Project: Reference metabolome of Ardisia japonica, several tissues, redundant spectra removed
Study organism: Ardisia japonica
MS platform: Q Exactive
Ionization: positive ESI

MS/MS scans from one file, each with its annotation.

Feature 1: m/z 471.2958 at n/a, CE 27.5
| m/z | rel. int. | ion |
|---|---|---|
| 453.284 | 66 | C25H41O7+ (H2O lost) |
| 425.289 | 100 | C24H41O6+ (CH2O2 lost) |
| 421.258 | 28 | C24H37O6+ (CH6O2 lost) |
| 393.263 | 20 | C23H37O5+ (C2H6O3 lost) |
| 389.232 | 38 | C23H33O5+ (C2H10O3 lost) |
| 379.247 | 31 |  |
| 361.237 | 28 | C22H33O4+ |
| 333.242 | 23 | C21H33O3+ |
| 167.070 | 15 | C9H11O3+ |
| 153.055 | 21 | C8H9O3+ |
| 137.060 | 46 | C8H9O2+ |
| 125.060 | 30 | C7H9O2+ |
| 123.044 | 15 | C7H7O2+ |
| 105.070 | 16 | C8H9+ |
| 95.086 | 24 | C7H11+ |
| 93.070 | 15 | C7H9+ |
| 91.055 | 21 | C7H7+ |
| 81.071 | 39 | C6H9+ |
| 79.055 | 23 | C6H7+ |
| 69.071 | 15 | C5H9+ |
| 67.055 | 28 | C5H7+ |
| 55.055 | 20 | C4H7+ |
ID: Best ion formula, uncertain: C25H43O8+. Confidence 0.86.

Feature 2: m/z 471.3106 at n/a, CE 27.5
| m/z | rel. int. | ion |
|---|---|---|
| 471.311 | 9 | precursor |
| 453.298 | 3 |  |
| 439.284 | 14 | C28H39O4+ (CH4O lost) |
| 317.246 | 2 |  |
| 191.106 | 3 |  |
| 177.091 | 14 | C11H13O2+ |
| 167.070 | 100 | C9H11O3+ |
| 163.075 | 11 | C10H11O2+ |
| 153.055 | 13 | C8H9O3+ |
| 151.075 | 17 | C9H11O2+ |
| 139.075 | 59 | C8H11O2+ |
| 137.060 | 47 | C8H9O2+ |
| 135.080 | 3 |  |
| 125.060 | 7 | C7H9O2+ |
| 124.052 | 7 |  |
| 121.065 | 3 |  |
| 111.080 | 2 |  |
| 109.065 | 4 |  |
| 96.058 | 2 |  |
| 91.055 | 4 |  |
| 81.071 | 3 |  |
| 79.055 | 3 |  |
ID: The ion is C29H43O5+. Confidence 0.99.

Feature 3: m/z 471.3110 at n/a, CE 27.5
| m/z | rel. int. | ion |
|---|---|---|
| 471.309 | 52 | precursor |
| 453.298 | 22 |  |
| 439.286 | 9 |  |
| 331.263 | 6 | C22H35O2+ |
| 177.091 | 16 | C11H13O2+ |
| 167.071 | 5 | C9H11O3+ |
| 163.075 | 17 | C10H11O2+ |
| 153.055 | 100 | C8H9O3+ |
| 151.075 | 24 | C9H11O2+ |
| 149.060 | 5 | C9H9O2+ |
| 139.075 | 7 | C8H11O2+ |
| 139.039 | 14 | C7H7O3+ |
| 137.060 | 45 | C8H9O2+ |
| 125.060 | 65 | C7H9O2+ |
| 123.044 | 6 | C7H7O2+ |
| 111.044 | 6 | C6H7O2+ |
| 107.049 | 4 |  |
| 97.065 | 6 | C6H9O+ |
| 95.049 | 4 | C6H7O+ |
| 91.055 | 4 |  |
| 79.055 | 4 |  |
| 67.055 | 3 |  |
ID: The ion is C29H43O5+. Confidence 0.98.

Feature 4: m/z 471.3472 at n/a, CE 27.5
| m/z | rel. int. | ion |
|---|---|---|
| 471.346 | 32 | precursor |
| 217.159 | 25 | C15H21O+ |
| 203.179 | 22 | C15H23+ |
| 201.164 | 23 | C15H21+ |
| 199.148 | 32 | C15H19+ |
| 191.180 | 100 | C14H23+ |
| 187.148 | 20 | C14H19+ |
| 173.133 | 23 | C13H17+ |
| 159.117 | 22 | C12H15+ |
| 157.101 | 17 | C12H13+ |
| 145.101 | 46 | C11H13+ |
| 135.117 | 25 | C10H15+ |
| 133.101 | 23 | C10H13+ |
| 131.086 | 29 | C10H11+ |
| 121.101 | 30 | C9H13+ |
| 119.086 | 35 | C9H11+ |
| 109.102 | 21 | C8H13+ |
| 107.086 | 35 | C8H11+ |
| 105.070 | 29 | C8H9+ |
| 95.086 | 38 | C7H11+ |
| 93.070 | 28 | C7H9+ |
| 81.071 | 23 | C6H9+ |
ID: The ion is C30H47O4+. Confidence 1.00.

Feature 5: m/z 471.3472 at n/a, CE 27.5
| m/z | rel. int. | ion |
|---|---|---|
| 471.346 | 28 | precursor |
| 219.138 | 19 | C14H19O2+ |
| 217.159 | 25 | C15H21O+ |
| 203.179 | 29 | C15H23+ |
| 201.164 | 22 | C15H21+ |
| 199.148 | 26 | C15H19+ |
| 191.179 | 100 | C14H23+ |
| 187.148 | 21 | C14H19+ |
| 173.133 | 23 | C13H17+ |
| 159.117 | 24 | C12H15+ |
| 145.101 | 40 | C11H13+ |
| 135.117 | 23 | C10H15+ |
| 133.102 | 22 | C10H13+ |
| 131.086 | 29 | C10H11+ |
| 121.101 | 33 | C9H13+ |
| 119.086 | 35 | C9H11+ |
| 109.102 | 27 | C8H13+ |
| 107.086 | 35 | C8H11+ |
| 105.070 | 35 | C8H9+ |
| 95.086 | 47 | C7H11+ |
| 93.070 | 28 | C7H9+ |
| 81.071 | 25 | C6H9+ |
ID: The ion is C30H47O4+. Confidence 1.00.

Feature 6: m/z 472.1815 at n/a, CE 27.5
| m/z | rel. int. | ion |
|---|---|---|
| 249.061 | 9 | C9H13O8+ |
| 231.050 | 31 | C9H11O7+ |
| 213.039 | 6 | C9H9O6+ |
| 159.029 | 25 | C6H7O5+ |
| 147.028 | 4 | C5H7O5+ |
| 145.050 | 68 | C6H9O4+ |
| 127.039 | 100 | C6H7O3+ |
| 109.029 | 36 | C6H5O2+ |
| 105.034 | 20 | C7H5O+ |
| 105.019 | 60 | C3H5O4+ |
| 99.045 | 19 | C5H7O2+ |
| 97.029 | 55 | C5H5O2+ |
| 87.008 | 39 | C3H3O3+ |
| 85.029 | 87 | C4H5O2+ |
| 81.034 | 32 | C5H5O+ |
| 73.029 | 11 | C3H5O2+ |
| 71.050 | 5 | C4H7O+ |
| 69.034 | 26 | C4H5O+ |
| 61.029 | 8 | C2H5O2+ |
| 57.034 | 4 | C3H5O+ |
| 55.019 | 9 | C3H3O+ |
| 53.039 | 9 | C4H5+ |
ID: Ion C21H30NO11+, likely [M+NH4]+ of C21H26O11; structure open. Confidence 0.98.

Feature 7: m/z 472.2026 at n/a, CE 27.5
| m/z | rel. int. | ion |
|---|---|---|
| 363.092 | 3 |  |
| 345.081 | 11 |  |
| 275.090 | 1 |  |
| 265.118 | 2 |  |
| 236.077 | 1 |  |
| 219.050 | 13 | C8H11O7+ |
| 208.097 | 2 |  |
| 201.039 | 40 | C8H9O6+ |
| 145.050 | 1 |  |
| 144.066 | 2 |  |
| 127.039 | 1 |  |
| 126.055 | 2 |  |
| 115.039 | 2 |  |
| 105.019 | 12 | C3H5O4+ |
| 98.060 | 1 |  |
| 98.033 | 1 |  |
| 97.029 | 100 | C5H5O2+ |
| 87.045 | 3 |  |
| 87.008 | 31 | C3H3O3+ |
| 85.029 | 10 | C4H5O2+ |
| 81.034 | 1 |  |
| 69.034 | 4 | C4H5O+ |
ID: Ion C18H34NO13+, likely [M+NH4]+ of C18H30O13; structure open. Confidence 0.96.

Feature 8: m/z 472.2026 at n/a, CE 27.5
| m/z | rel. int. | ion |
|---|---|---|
| 363.092 | 3 |  |
| 345.081 | 9 |  |
| 265.118 | 1 |  |
| 236.077 | 1 |  |
| 219.050 | 14 | C8H11O7+ |
| 208.096 | 1 |  |
| 201.039 | 38 | C8H9O6+ |
| 144.065 | 3 |  |
| 139.039 | 1 |  |
| 127.039 | 1 |  |
| 126.055 | 3 |  |
| 115.039 | 3 |  |
| 105.019 | 13 | C3H5O4+ |
| 98.060 | 1 |  |
| 97.029 | 100 | C5H5O2+ |
| 87.045 | 3 |  |
| 87.008 | 30 | C3H3O3+ |
| 85.029 | 10 | C4H5O2+ |
| 81.034 | 2 |  |
| 74.061 | 1 |  |
| 69.034 | 4 | C4H5O+ |
| 57.034 | 1 |  |
ID: Ion C18H34NO13+, likely [M+NH4]+ of C18H30O13; structure open. Confidence 0.96.

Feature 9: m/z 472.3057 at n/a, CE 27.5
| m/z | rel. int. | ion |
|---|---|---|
| 472.307 | 100 | precursor |
| 454.300 | 6 |  |
| 444.311 | 5 | C27H42NO4+ (CO lost) |
| 192.102 | 4 | C11H14NO2+ |
| 178.085 | 4 | C10H12NO2+ |
| 168.066 | 38 | C8H10NO3+ |
| 163.075 | 5 | C10H11O2+ |
| 153.055 | 3 | C8H9O3+ |
| 152.071 | 6 | C8H10NO2+ |
| 152.034 | 8 | C7H6NO3+ |
| 151.075 | 6 | C9H11O2+ |
| 140.071 | 12 | C7H10NO2+ |
| 139.076 | 4 | C8H11O2+ |
| 138.055 | 6 | C7H8NO2+ |
| 137.060 | 17 | C8H9O2+ |
| 126.055 | 5 | C6H8NO2+ |
| 125.047 | 7 | C6H7NO2+• |
| 124.040 | 13 | C6H6NO2+ |
| 123.044 | 7 | C7H7O2+ |
| 122.060 | 20 | C7H8NO+ |
| 110.060 | 3 | C6H8NO+ |
| 94.066 | 15 | C6H8N+ |
ID: The ion is C28H42NO5+. Confidence 0.99.

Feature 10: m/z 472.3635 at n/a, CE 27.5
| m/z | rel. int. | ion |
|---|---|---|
| 472.363 | 14 | precursor |
| 360.210 | 27 |  |
| 315.180 | 15 | C16H27O6+ |
| 278.220 | 25 |  |
| 277.216 | 14 |  |
| 234.194 | 15 |  |
| 209.117 | 14 | C12H17O3+ |
| 177.112 | 15 |  |
| 168.065 | 11 | C8H10NO3+ |
| 166.094 | 17 |  |
| 165.091 | 29 | C10H13O2+ |
| 147.080 | 11 | C10H11O+ |
| 134.089 | 15 |  |
| 133.086 | 58 |  |
| 122.068 | 22 |  |
| 121.065 | 52 | C8H9O+ |
| 93.070 | 13 | C7H9+ |
| 90.064 | 20 |  |
| 89.060 | 100 |  |
| 87.045 | 10 | C4H7O2+ |
| 58.074 | 14 |  |
| 57.071 | 83 | C4H9+ |
ID: Ion C26H50NO6+, likely [M+NH4]+ of C26H46O6; structure open. Confidence 0.96.
Candidates for C26H46O6 [M+NH4]+, with the chance of each: CCOCCOCCOCCOCCOCCOc1ccc(C(C)(C)CC(C)(C)C)cc1, p=0.50; something else, p=0.50

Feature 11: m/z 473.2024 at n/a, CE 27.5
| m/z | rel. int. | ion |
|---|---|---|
| 363.107 | 9 |  |
| 315.159 | 29 | C19H23O4+ |
| 297.148 | 15 | C19H21O3+ |
| 273.148 | 35 | C17H21O3+ |
| 249.149 | 25 | C15H21O3+ |
| 231.138 | 60 | C15H19O2+ |
| 225.112 | 18 | C12H17O4+ |
| 217.086 | 36 | C13H13O3+ |
| 207.138 | 23 | C13H19O2+ |
| 189.091 | 21 | C12H13O2+ |
| 188.083 | 10 |  |
| 177.091 | 19 | C11H13O2+ |
| 175.075 | 86 | C11H11O2+ |
| 165.091 | 13 | C10H13O2+ |
| 161.096 | 9 | C11H13O+ |
| 151.075 | 100 | C9H11O2+ |
| 129.018 | 9 | C5H5O4+ |
| 127.039 | 9 | C6H7O3+ |
| 87.008 | 11 | C3H3O3+ |
| 85.029 | 24 | C4H5O2+ |
| 81.034 | 8 | C5H5O+ |
| 69.034 | 9 | C4H5O+ |
ID: Ion C22H33O11+, likely [M+H]+ of C22H32O11; structure open. Confidence 0.91.

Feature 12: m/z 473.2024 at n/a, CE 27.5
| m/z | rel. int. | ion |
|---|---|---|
| 363.107 | 9 |  |
| 315.159 | 29 | C19H23O4+ |
| 297.148 | 15 | C19H21O3+ |
| 273.148 | 35 | C17H21O3+ |
| 249.149 | 25 | C15H21O3+ |
| 231.138 | 60 | C15H19O2+ |
| 225.112 | 18 | C12H17O4+ |
| 217.086 | 36 | C13H13O3+ |
| 207.138 | 23 | C13H19O2+ |
| 189.091 | 21 | C12H13O2+ |
| 188.083 | 10 |  |
| 177.091 | 19 | C11H13O2+ |
| 175.075 | 86 | C11H11O2+ |
| 165.091 | 13 | C10H13O2+ |
| 161.096 | 9 | C11H13O+ |
| 151.075 | 100 | C9H11O2+ |
| 129.018 | 9 | C5H5O4+ |
| 127.039 | 9 | C6H7O3+ |
| 87.008 | 11 | C3H3O3+ |
| 85.029 | 24 | C4H5O2+ |
| 81.034 | 8 | C5H5O+ |
| 69.034 | 9 | C4H5O+ |
ID: Ion C22H33O11+, likely [M+H]+ of C22H32O11; structure open. Confidence 0.91.

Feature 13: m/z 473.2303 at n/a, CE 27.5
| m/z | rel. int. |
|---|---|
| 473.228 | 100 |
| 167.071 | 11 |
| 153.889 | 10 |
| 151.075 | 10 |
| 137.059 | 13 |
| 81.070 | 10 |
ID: Not annotated.

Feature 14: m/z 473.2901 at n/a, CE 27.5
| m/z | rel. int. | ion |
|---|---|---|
| 473.288 | 8 | precursor |
| 455.280 | 14 | C28H39O5+ (H2O lost) |
| 441.264 | 14 | C27H37O5+ (CH4O lost) |
| 193.086 | 4 |  |
| 179.070 | 4 | C10H11O3+ |
| 177.091 | 13 | C11H13O2+ |
| 167.070 | 8 | C9H11O3+ |
| 163.075 | 15 | C10H11O2+ |
| 161.060 | 5 | C10H9O2+ |
| 153.055 | 100 | C8H9O3+ |
| 151.075 | 8 | C9H11O2+ |
| 139.075 | 4 |  |
| 139.039 | 5 | C7H7O3+ |
| 137.060 | 26 | C8H9O2+ |
| 125.060 | 74 | C7H9O2+ |
| 123.044 | 12 | C7H7O2+ |
| 121.065 | 5 | C8H9O+ |
| 97.065 | 4 | C6H9O+ |
| 95.086 | 4 |  |
| 95.050 | 5 | C6H7O+ |
| 81.071 | 4 |  |
| 67.055 | 4 | C5H7+ |
ID: The ion is C28H41O6+. Confidence 0.99.

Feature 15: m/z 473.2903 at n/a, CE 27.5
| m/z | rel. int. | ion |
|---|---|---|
| 473.288 | 9 | precursor |
| 455.279 | 14 | C28H39O5+ (H2O lost) |
| 441.264 | 13 | C27H37O5+ (CH4O lost) |
| 193.086 | 4 |  |
| 179.070 | 5 | C10H11O3+ |
| 177.091 | 13 | C11H13O2+ |
| 167.070 | 8 | C9H11O3+ |
| 163.075 | 15 | C10H11O2+ |
| 161.060 | 5 | C10H9O2+ |
| 153.055 | 100 | C8H9O3+ |
| 151.075 | 8 | C9H11O2+ |
| 149.060 | 4 |  |
| 139.075 | 4 |  |
| 139.039 | 5 | C7H7O3+ |
| 137.060 | 25 | C8H9O2+ |
| 125.060 | 69 | C7H9O2+ |
| 123.044 | 10 | C7H7O2+ |
| 121.065 | 5 | C8H9O+ |
| 111.044 | 4 |  |
| 97.065 | 4 |  |
| 95.050 | 4 |  |
| 67.055 | 4 | C5H7+ |
ID: The ion is C28H41O6+. Confidence 0.99.

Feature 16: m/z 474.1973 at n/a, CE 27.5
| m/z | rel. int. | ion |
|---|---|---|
| 313.118 | 6 |  |
| 209.117 | 16 | C12H17O3+ |
| 178.050 | 37 | C9H8NO3+ |
| 162.055 | 10 | C9H8NO2+ |
| 160.039 | 10 | C9H6NO2+ |
| 145.050 | 5 | C6H9O4+ |
| 136.076 | 5 |  |
| 133.101 | 8 | C10H13+ |
| 127.039 | 16 | C6H7O3+ |
| 123.044 | 14 | C7H7O2+ |
| 109.029 | 8 | C6H5O2+ |
| 105.034 | 7 | C7H5O+ |
| 105.019 | 12 | C3H5O4+ |
| 97.029 | 11 | C5H5O2+ |
| 95.050 | 6 | C6H7O+ |
| 87.081 | 100 | C5H11O+ |
| 87.008 | 10 | C3H3O3+ |
| 85.029 | 24 | C4H5O2+ |
| 81.034 | 8 | C5H5O+ |
| 79.055 | 6 | C6H7+ |
| 69.071 | 67 | C5H9+ |
| 69.034 | 10 | C4H5O+ |
ID: The ion is C21H32NO11+. Confidence 0.98.

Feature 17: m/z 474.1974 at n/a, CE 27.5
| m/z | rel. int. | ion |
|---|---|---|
| 192.110 | 3 |  |
| 191.107 | 100 | C12H15O2+ |
| 176.083 | 7 |  |
| 163.112 | 4 |  |
| 163.075 | 3 |  |
| 162.067 | 5 |  |
| 161.060 | 3 |  |
| 160.088 | 2 |  |
| 159.081 | 2 |  |
| 149.060 | 1 |  |
| 147.044 | 2 |  |
| 137.060 | 4 | C8H9O2+ |
| 135.081 | 1 |  |
| 131.086 | 5 | C10H11+ |
| 123.044 | 1 |  |
| 121.065 | 6 | C8H9O+ |
| 107.050 | 2 |  |
| 91.055 | 2 |  |
ID: Level 4: C21H28O11 | [M+NH4]+.

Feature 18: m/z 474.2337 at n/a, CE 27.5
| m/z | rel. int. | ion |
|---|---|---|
| 209.153 | 100 | C13H21O2+ |
| 191.143 | 77 | C13H19O+ |
| 173.133 | 14 | C13H17+ |
| 153.091 | 5 | C9H13O2+ |
| 149.096 | 6 | C10H13O+ |
| 147.117 | 5 | C11H15+ |
| 145.049 | 4 | C6H9O4+ |
| 135.117 | 5 | C10H15+ |
| 135.080 | 7 | C9H11O+ |
| 127.039 | 7 | C6H7O3+ |
| 125.096 | 17 | C8H13O+ |
| 121.101 | 7 | C9H13+ |
| 109.029 | 4 | C6H5O2+ |
| 107.086 | 12 | C8H11+ |
| 105.070 | 4 |  |
| 105.019 | 4 | C3H5O4+ |
| 97.029 | 6 | C5H5O2+ |
| 95.086 | 5 | C7H11+ |
| 87.008 | 7 | C3H3O3+ |
| 85.029 | 10 | C4H5O2+ |
| 69.071 | 4 | C5H9+ |
| 69.034 | 33 | C4H5O+ |
ID: Ion C22H36NO10+, likely [M+NH4]+ of C22H32O10; structure open. Confidence 0.97.

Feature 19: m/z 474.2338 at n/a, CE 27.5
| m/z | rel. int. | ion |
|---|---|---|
| 191.143 | 100 | C13H19O+ |
| 175.148 | 8 | C13H19+ |
| 173.133 | 15 | C13H17+ |
| 158.109 | 10 | C12H14+• |
| 149.133 | 7 | C11H17+ |
| 147.117 | 7 | C11H15+ |
| 145.101 | 13 | C11H13+ |
| 144.094 | 3 |  |
| 143.086 | 8 | C11H11+ |
| 135.081 | 4 |  |
| 133.101 | 6 | C10H13+ |
| 131.086 | 18 | C10H11+ |
| 129.070 | 4 | C10H9+ |
| 121.101 | 11 | C9H13+ |
| 119.086 | 14 | C9H11+ |
| 117.070 | 5 | C9H9+ |
| 107.086 | 11 | C8H11+ |
| 105.070 | 11 | C8H9+ |
| 93.071 | 4 | C7H9+ |
| 91.055 | 8 | C7H7+ |
| 79.055 | 4 | C6H7+ |
| 67.055 | 2 |  |
ID: Ion C22H36NO10+, likely [M+NH4]+ of C22H32O10; structure open. Confidence 0.98.

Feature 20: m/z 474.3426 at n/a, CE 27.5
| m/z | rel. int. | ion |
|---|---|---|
| 457.316 | 51 | C25H45O7+ (NH3 lost) |
| 359.206 | 61 | C18H31O7+ |
| 307.227 | 8 |  |
| 271.154 | 6 | C14H23O5+ |
| 263.201 | 36 |  |
| 219.174 | 22 | C15H23O+ |
| 209.117 | 13 | C12H17O3+ |
| 177.112 | 22 |  |
| 165.091 | 29 | C10H13O2+ |
| 163.112 | 5 | C11H15O+ |
| 147.080 | 11 | C10H11O+ |
| 135.081 | 10 | C9H11O+ |
| 133.086 | 63 |  |
| 121.065 | 55 | C8H9O+ |
| 119.086 | 5 | C9H11+ |
| 118.078 | 6 |  |
| 95.050 | 5 | C6H7O+ |
| 93.070 | 16 | C7H9+ |
| 91.055 | 11 | C7H7+ |
| 89.060 | 100 |  |
| 87.045 | 8 | C4H7O2+ |
| 57.071 | 90 | C4H9+ |
ID: Ion C25H48NO7+, likely [M+NH4]+ of C25H44O7; structure open. Likely class: Benzene and substituted derivatives. Confidence 0.97.

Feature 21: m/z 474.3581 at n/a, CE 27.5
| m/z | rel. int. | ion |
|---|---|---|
| 456.188 | 3 |  |
| 359.294 | 50 | C24H39O2+ |
| 320.199 | 3 |  |
| 228.979 | 3 |  |
| 191.106 | 6 | C12H15O2+ |
| 190.962 | 3 |  |
| 172.952 | 7 |  |
| 165.091 | 100 | C10H13O2+ |
| 163.076 | 3 |  |
| 154.942 | 5 |  |
| 147.080 | 5 | C10H11O+ |
| 137.096 | 5 | C9H13O+ |
| 137.060 | 3 |  |
| 136.931 | 4 |  |
| 119.086 | 3 |  |
| 116.071 | 6 | C5H10NO2+ |
| 109.102 | 4 | C8H13+ |
| 95.086 | 4 |  |
| 81.071 | 3 |  |
| 70.066 | 4 | C4H8N+ |
| 67.055 | 3 |  |
| 55.055 | 2 |  |
ID: The ion is C29H48NO4+. Confidence 0.94.

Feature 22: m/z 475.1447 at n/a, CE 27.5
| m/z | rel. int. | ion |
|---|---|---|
| 379.102 | 42 | C18H19O9+ (C2H8O4 lost) |
| 355.103 | 100 | C16H19O9+ |
| 343.079 | 32 |  |
| 319.082 | 23 |  |
| 301.070 | 57 |  |
| 289.071 | 34 |  |
| 283.060 | 35 |  |
| 271.060 | 27 |  |
| 259.060 | 69 | C14H11O5+ |
| 255.065 | 27 | C15H11O4+ |
| 241.049 | 36 | C14H9O4+ |
| 235.060 | 39 | C12H11O5+ |
| 231.065 | 48 | C13H11O4+ |
| 229.049 | 23 | C13H9O4+ |
| 217.050 | 63 | C12H9O4+ |
| 213.055 | 30 | C13H9O3+ |
| 205.050 | 41 | C11H9O4+ |
| 203.070 | 23 | C12H11O3+ |
| 193.050 | 30 | C10H9O4+ |
| 189.055 | 74 | C11H9O3+ |
| 153.018 | 24 | C7H5O4+ |
| 85.029 | 31 | C4H5O2+ |
ID: Ion C20H27O13+, likely [M+H]+ of C20H26O13; structure open. Confidence 0.99.
Candidates for C20H26O13 [M+H]+, with the chance of each: CC(=O)c1c(O)c(C2OC(CO)C(O)C(O)C2O)c(O)c2c1OC1(C2)OC(CO)C(O)C1O, p=0.43; something else, p=0.57

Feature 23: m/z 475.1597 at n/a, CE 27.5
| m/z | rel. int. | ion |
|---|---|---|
| 289.071 | 9 | C15H13O6+ |
| 205.050 | 2 |  |
| 193.122 | 3 |  |
| 163.039 | 5 | C9H7O3+ |
| 151.075 | 1 |  |
| 151.039 | 8 | C8H7O3+ |
| 140.042 | 1 |  |
| 139.039 | 100 | C7H7O3+ |
| 137.060 | 5 | C8H9O2+ |
| 123.081 | 2 |  |
| 123.044 | 2 |  |
| 121.029 | 1 |  |
| 111.045 | 1 |  |
| 95.086 | 1 |  |
| 81.071 | 1 |  |
| 65.039 | 1 |  |
ID: Best ion formula, uncertain: C24H27O10+. Confidence 0.69.

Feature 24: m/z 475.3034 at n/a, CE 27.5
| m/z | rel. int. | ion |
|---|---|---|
| 475.303 | 100 | precursor |
| 460.279 | 3 | C25H41NaO6+• |
| 445.256 | 1 | C24H38NaO6+ (C2H6 lost) |
| 440.261 | 1 |  |
| 166.063 | 1 | C9H10O3+• |
ID: The ion is C26H44NaO6+. Confidence 0.93.

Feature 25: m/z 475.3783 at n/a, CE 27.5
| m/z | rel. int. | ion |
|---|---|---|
| 475.379 | 8 | precursor |
| 457.367 | 9 | C30H49O3+ (H2O lost) |
| 205.195 | 5 | C15H25+ |
| 177.164 | 5 | C13H21+ |
| 171.102 | 100 | C9H15O3+ |
| 153.091 | 7 | C9H13O2+ |
| 149.132 | 8 | C11H17+ |
| 137.132 | 8 | C10H17+ |
| 135.117 | 8 | C10H15+ |
| 125.096 | 33 | C8H13O+ |
| 123.117 | 10 | C9H15+ |
| 121.101 | 14 | C9H13+ |
| 109.102 | 34 | C8H13+ |
| 107.086 | 32 | C8H11+ |
| 95.086 | 39 | C7H11+ |
| 93.070 | 10 | C7H9+ |
| 83.086 | 6 | C6H11+ |
| 81.071 | 23 | C6H9+ |
| 79.055 | 5 | C6H7+ |
| 69.071 | 9 | C5H9+ |
| 67.055 | 9 | C5H7+ |
| 55.055 | 5 | C4H7+ |
ID: Ion C30H51O4+, likely [M+H]+ of C30H50O4; structure open. Confidence 0.75.
